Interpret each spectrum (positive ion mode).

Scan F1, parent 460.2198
84.081,13 [C5H10N+]
129.102,100 [C6H13N2O+]
130.106,5
139.087,4 [C7H11N2O+]
158.060,4 [C10H8NO+]
159.092,9 [C10H11N2+]
175.087,32 [C10H11N2O+]
203.082,14 [C11H11N2O2+]
221.092,34 [C11H13N2O3+]
222.096,4
222.124,14 [C11H16N3O2+]
240.134,26 [C11H18N3O3+]
460.220,6 [C22H30N5O6+ precursor]
What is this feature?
Composition C22H30N5O6+; not identified further. Elutes at 104 s.

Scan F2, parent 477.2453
70.065,100 [C4H8N+]
72.081,7 [C4H10N+]
80.948,10
86.097,47 [C5H12N+]
110.071,38 [C5H8N3+]
116.071,5 [C5H10NO2+]
150.058,7
156.077,87 [C6H10N3O2+]
157.134,8 [C8H17N2O+]
185.165,15 [C10H21N2O+]
197.129,11 [C10H17N2O2+]
207.124,12
213.160,5 [C11H21N2O2+]
235.119,87
236.122,9
239.139,7 [C12H19N2O3+]
253.130,56 [C11H17N4O3+]
254.133,5
477.246,39 [C22H33N6O6+ precursor]
What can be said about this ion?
Ion C22H33N6O6+, likely [M+H]+ of C22H32N6O6; structure open. Elutes at 256 s.

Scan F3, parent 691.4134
70.065,56 [C4H8N+]
84.081,7 [C5H10N+]
115.087,19 [C5H11N2O+]
116.071,7 [C5H10NO2+]
127.087,14 [C6H11N2O+]
129.102,43 [C6H13N2O+]
132.987,9 [C2HN2O5+]
155.082,38 [C7H11N2O2+]
169.134,4 [C9H17N2O+]
172.108,7 [C7H14N3O2+]
213.123,35
226.155,100 [C11H20N3O2+]
227.158,10
236.998,15
252.135,5 [C12H18N3O3+]
269.161,7
283.177,27
307.213,14
325.223,6
364.235,8
380.229,40
381.233,6
451.303,6
461.287,31
462.290,6
479.298,20
480.301,5
What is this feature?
Ion C33H55N8O8+, likely [M+H]+ of C33H54N8O8; structure open. Likely class: Polypeptides. Elutes at 379 s.
Structure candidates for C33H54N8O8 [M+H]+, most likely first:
CC(C)C(NC(=O)C(CCCCN)NC(=O)C1CCCN1C(=O)CNC(=O)C1CCCN1)C(=O)N1CCCC1C(=O)N1CCCC1C(=O)O (in silico): 21%
not listed: 79%

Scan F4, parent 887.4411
84.081,8 [C5H10N+]
129.102,100 [C6H13N2O+]
159.092,8 [C10H11N2+]
188.071,26 [C11H10NO2+]
205.097,11 [C11H13N2O2+]
222.124,21
223.108,4
240.134,64
241.138,5
258.145,7
444.224,79
445.228,14
Best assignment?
Composition C44H59N10O10+; not identified further. Likely class: Carboxylic acids and derivatives. Elutes at 284 s.

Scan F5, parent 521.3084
84.081,29 [C5H10N+]
86.097,17 [C5H12N+]
120.081,20 [C8H10N+]
129.102,100 [C6H13N2O+]
130.106,5
233.165,18 [C14H21N2O+]
244.129,6 [C10H18N3O4+]
261.156,27 [C10H21N4O4+]
521.308,4 [C25H41N6O6+ precursor]
What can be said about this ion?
Composition C25H41N6O6+; not identified further. Likely class: Polypeptides. Elutes at 144 s.

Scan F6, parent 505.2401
110.071,100 [C5H8N3+]
111.075,4
129.102,8 [C6H13N2O+]
138.066,6 [C6H8N3O+]
156.077,9 [C6H10N3O2+]
159.113,10 [C7H15N2O2+]
273.135,4
301.130,11
306.156,13
319.140,29 [C15H19N4O4+]
320.144,4
324.167,13 [C14H22N5O4+]
505.241,5 [C23H33N6O7+ precursor]
Annotation?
Ion C23H33N6O7+, likely [M+H]+ of C23H32N6O7; structure open. Elutes at 174 s.
Structure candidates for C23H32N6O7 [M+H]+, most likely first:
CC(C)C(NC(=O)C(N)CO)C(=O)NC(Cc1cnc[nH]1)C(=O)NC(Cc1ccc(O)cc1)C(=O)O (in silico): 18%
not listed: 82%

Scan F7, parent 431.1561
146.060,9 [C9H8NO+]
159.092,35 [C10H11N2+]
181.061,8 [C8H9N2O3+]
187.087,4 [C11H11N2O+]
188.071,100 [C11H10NO2+]
189.074,11
205.097,29 [C11H13N2O2+]
What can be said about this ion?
Ion C20H23N4O7+, likely [M+H]+ of C20H22N4O7; structure open. Likely class: Carboxylic acids and derivatives. Elutes at 323 s.
Structure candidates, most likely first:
O=C(O)CC(NC(=O)C1CCC(=O)N1)C(=O)NC(Cc1c[nH]c2ccccc12)C(=O)O as [M+H]+ (in silico): 18%
NC(CCC(=O)O)C(=O)NC(CC(=O)O)C(=O)NC(Cc1c[nH]c2ccccc12)C(=O)O as [M+H-H2O]+: 6%
not listed: 76%

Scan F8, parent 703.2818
70.065,21 [C4H8N+]
80.948,20
84.081,11 [C5H10N+]
86.097,13 [C5H12N+]
90.977,12
96.922,8
110.016,6
129.102,10 [C6H13N2O+]
138.053,11
158.964,7
195.074,41
203.103,7
220.070,7
226.952,10
248.064,22
290.112,6
292.127,100
293.130,11
357.118,6
381.153,16
395.066,7
406.149,17
467.784,7
478.207,14
606.229,7
626.448,8
645.014,6
703.281,17 [C32H40N8NaO9+ precursor]
Best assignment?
Ion C32H40N8NaO9+, likely [M+Na]+ of C32H40N8O9; structure open. This ion alone may not settle the call. Elutes at 353 s.

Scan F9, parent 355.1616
70.065,10 [C4H8N+]
84.045,23 [C4H6NO+]
116.071,100 [C5H10NO2+]
117.074,5
129.066,25 [C5H9N2O2+]
195.077,4 [C9H11N2O3+]
212.103,8 [C9H14N3O3+]
225.014,5 [C8H5N2O6+]
227.103,5 [C10H15N2O4+]
240.098,13 [C10H14N3O4+]
What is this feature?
Ion C15H23N4O6+, likely [M+H]+ of C15H22N4O6; structure open. Elutes at 109 s.
Structure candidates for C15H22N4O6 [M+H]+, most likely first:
NC(=O)CCC(NC(=O)C1CCC(=O)N1)C(=O)N1CCCC1C(=O)O (in silico): 22%
not listed: 78%

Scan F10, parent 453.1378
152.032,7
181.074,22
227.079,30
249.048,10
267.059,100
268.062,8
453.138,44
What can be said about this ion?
Ion C20H22N4NaO7+, likely [M+Na]+ of C20H22N4O7; structure open. Likely class: Carboxylic acids and derivatives. This ion alone may not settle the call. Elutes at 323 s.

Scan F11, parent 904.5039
70.065,49 [C4H8N+]
84.081,24 [C5H10N+]
115.087,18 [C5H11N2O+]
127.087,13 [C6H11N2O+]
129.102,77 [C6H13N2O+]
130.065,6 [C9H8N+]
155.082,35 [C7H11N2O2+]
159.092,26 [C10H11N2+]
170.060,5 [C11H8NO+]
181.134,4 [C10H17N2O+]
222.124,8
226.155,100
227.158,8
240.134,10
252.134,5
265.166,4
269.161,5
279.145,11
283.177,27
307.213,7
337.187,6
380.229,17
426.214,4
461.287,10
What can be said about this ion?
Composition C45H66N11O9+; not identified further. Likely class: Carboxylic acids and derivatives. Elutes at 343 s.

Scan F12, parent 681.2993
70.065,41 [C4H8N+]
116.071,32 [C5H10NO2+]
127.087,4 [C6H11N2O+]
155.082,27 [C7H11N2O2+]
159.092,27 [C10H11N2+]
173.092,36 [C7H13N2O3+]
270.145,100
271.148,8
Best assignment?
Composition C32H41N8O9+; not identified further. Likely class: Polypeptides. Elutes at 367 s.

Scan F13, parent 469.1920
74.060,31 [C3H8NO+]
80.948,5
84.045,7 [C4H6NO+]
86.097,40 [C5H12N+]
88.039,6 [C3H6NO2+]
88.978,5
101.071,15 [C4H9N2O+]
110.071,21 [C5H8N3+]
120.003,7
120.066,12 [C4H10NO3+]
129.102,5 [C6H13N2O+]
136.076,13 [C8H10NO+]
145.097,100 [C6H13N2O2+]
159.077,5 [C6H11N2O3+]
165.055,8 [C9H9O3+]
173.092,55 [C7H13N2O3+]
182.081,34 [C9H12NO3+]
191.103,5 [C7H15N2O4+]
216.065,5 [C12H10NO3+]
231.124,9
237.087,8 [C11H13N2O4+]
251.103,21 [C12H15N2O4+]
262.071,13 [C13H12NO5+]
279.098,7 [C13H15N2O5+]
288.119,33 [C11H18N3O6+]
297.108,52 [C13H17N2O6+]
298.112,8
381.115,6 [C18H21O9+ loss of C2H8N4]
Best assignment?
Ion C20H29N4O9+, likely [M+H]+ of C20H28N4O9; structure open. Likely class: Polypeptides. Elutes at 151 s.
Structure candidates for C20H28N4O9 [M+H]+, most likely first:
CC(NC(=O)C(N)C(C)O)C(=O)NC(CC(=O)O)C(=O)NC(Cc1ccc(O)cc1)C(=O)O (in silico): 16%
not listed: 84%

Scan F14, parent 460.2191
84.081,14 [C5H10N+]
129.102,100 [C6H13N2O+]
130.106,6
175.087,53 [C10H11N2O+]
176.090,5
221.092,72 [C11H13N2O3+]
222.096,8
222.124,13 [C11H16N3O2+]
240.134,33 [C11H18N3O3+]
460.219,10 [C22H30N5O6+ precursor]
Identity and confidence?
Composition C22H30N5O6+; not identified further. Likely class: Carboxylic acids and derivatives. Elutes at 205 s.

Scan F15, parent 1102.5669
84.081,5 [C5H10N+]
115.087,6 [C5H11N2O+]
127.087,5 [C6H11N2O+]
129.102,37 [C6H13N2O+]
155.082,17 [C7H11N2O2+]
159.092,32 [C10H11N2+]
213.123,18 [C10H17N2O3+]
226.155,100
227.158,8
252.135,5
269.161,4
283.177,19
380.230,38
381.233,4
384.167,5
394.151,4
395.136,4
412.162,6
461.287,8
890.453,5
Best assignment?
Ion C53H76N13O13+, likely [M+H]+ of C53H75N13O13; structure open. Elutes at 389 s.

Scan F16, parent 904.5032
70.065,39 [C4H8N+]
80.948,4
84.081,19 [C5H10N+]
115.087,16 [C5H11N2O+]
127.087,10 [C6H11N2O+]
129.102,75 [C6H13N2O+]
138.128,5 [C9H16N+]
155.082,34 [C7H11N2O2+]
159.092,25 [C10H11N2+]
172.108,6 [C7H14N3O2+]
210.160,5 [C11H20N3O+]
222.124,9
226.155,100
227.159,9
240.134,12
252.135,5
265.166,5
269.161,7
279.145,17
283.176,24
307.213,8
380.229,15
461.287,7
What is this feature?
Composition C45H66N11O9+; not identified further. Likely class: Carboxylic acids and derivatives. Elutes at 397 s.

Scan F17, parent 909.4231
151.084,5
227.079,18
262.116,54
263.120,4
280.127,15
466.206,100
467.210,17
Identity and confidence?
Composition C44H58N10NaO10+; not identified further. Likely class: Carboxylic acids and derivatives. Elutes at 282 s.

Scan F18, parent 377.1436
234.085,23
249.085,4
262.080,26
263.064,6
280.091,86
281.094,10
360.117,5 [C15H19N3NaO6+ loss of NH3]
377.143,100 [C15H22N4NaO6+ precursor]
Which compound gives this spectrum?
Ion C15H22N4NaO6+, likely [M+Na]+ of C15H22N4O6; structure open. Likely class: Polypeptides. Elutes at 110 s.
Structure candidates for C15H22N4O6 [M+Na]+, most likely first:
NC(=O)CCC(NC(=O)C1CCC(=O)N1)C(=O)N1CCCC1C(=O)O (in silico): 19%
not listed: 81%

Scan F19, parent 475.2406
72.081,87 [C4H10N+]
84.045,24 [C4H6NO+]
102.055,5 [C4H8NO2+]
130.050,16 [C5H8NO3+]
148.061,13 [C5H10NO4+]
171.149,94 [C9H19N2O+]
172.153,8
195.077,5 [C9H11N2O3+]
199.144,40 [C10H19N2O2+]
200.148,4
201.123,8 [C9H17N2O3+]
213.087,7 [C9H13N2O4+]
229.119,11 [C10H17N2O4+]
241.082,45 [C10H13N2O5+]
242.085,4
259.093,100 [C10H15N2O6+]
260.096,10
277.103,22 [C10H17N2O7+]
328.187,6 [C15H26N3O5+]
What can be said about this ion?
Ion C20H35N4O9+, likely [M+H]+ of C20H34N4O9; structure open. Likely class: Polypeptides. Elutes at 106 s.
Structure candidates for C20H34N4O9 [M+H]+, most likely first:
CC(C)C(N)C(=O)NC(C(=O)NC(CCC(=O)O)C(=O)NC(CCC(=O)O)C(=O)O)C(C)C (in silico): 20%
not listed: 80%

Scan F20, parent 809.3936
70.065,79 [C4H8N+]
78.051,4
84.081,14 [C5H10N+]
127.087,8 [C6H11N2O+]
129.102,25 [C6H13N2O+]
130.065,10 [C9H8N+]
130.086,5 [C6H12NO2+]
147.113,14 [C6H15N2O2+]
155.082,18 [C7H11N2O2+]
159.092,100 [C10H11N2+]
160.095,8
187.087,6 [C11H11N2O+]
226.155,19
244.166,41
270.145,5
283.176,4
301.187,23
312.206,7
384.167,5
398.240,25
Identity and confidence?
Composition C38H53N10O10+; not identified further. Elutes at 316 s.

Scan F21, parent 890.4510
70.065,50 [C4H8N+]
84.081,5 [C5H10N+]
115.087,8 [C5H11N2O+]
127.087,6 [C6H11N2O+]
129.102,48 [C6H13N2O+]
130.065,5 [C9H8N+]
155.082,20 [C7H11N2O2+]
159.092,57 [C10H11N2+]
160.095,4
226.155,100
227.158,9
283.177,15
380.229,24
What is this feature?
Composition C43H60N11O10+; not identified further. Elutes at 380 s.

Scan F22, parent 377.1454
57.034,6 [C3H5O+]
69.034,11 [C4H5O+]
99.044,9 [C5H7O2+]
243.088,100
244.091,11
359.135,5 [C17H19N4O5+ loss of H2O]
377.146,94 [C17H21N4O6+ precursor]
Which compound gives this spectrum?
C17H20N4O6, seen as [M+H]+. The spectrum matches Riboflavin, C(O)(C(O)CO)C(O)Cn1c2nc(=O)[nH]c(=O)c-2nc2cc(C)c(C)cc21 (MSI level 2). Isomers are not excluded. Elutes at 257 s.

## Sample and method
Species: Viperidae (Kaznakovi's viper)
Mass spectrometer: Q Exactive
Material: venom
Treatment: no buffer (standard method)
Study: Testing native proteomics and metal binding on venom
Keywords: Kaznakovi's viper, venom
Repository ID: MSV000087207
